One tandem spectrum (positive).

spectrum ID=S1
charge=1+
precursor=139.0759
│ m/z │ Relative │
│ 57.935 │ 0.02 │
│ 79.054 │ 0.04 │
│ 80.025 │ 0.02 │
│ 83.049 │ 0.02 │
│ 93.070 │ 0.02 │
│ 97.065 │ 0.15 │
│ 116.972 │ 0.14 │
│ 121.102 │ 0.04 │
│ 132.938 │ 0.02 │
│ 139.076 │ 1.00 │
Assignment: Likely formula C8H10O2 ([M+H]+, ion C8H11O2+). Elutes at 5.6 min.
Candidates for C8H10O2 [M+H]+, with the chance of each: 46% 3-Acetyl-2,5-dimethylfuran, CC(=O)c1cc(C)oc1C | 6% 3-methylbicyclo[2.2.1]heptane-2,5-dione, CC1C(=O)C2CC(=O)C1C2 | 48% none of these

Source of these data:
Sample origin: Mus musculus
MS platform: Q Exactive
Study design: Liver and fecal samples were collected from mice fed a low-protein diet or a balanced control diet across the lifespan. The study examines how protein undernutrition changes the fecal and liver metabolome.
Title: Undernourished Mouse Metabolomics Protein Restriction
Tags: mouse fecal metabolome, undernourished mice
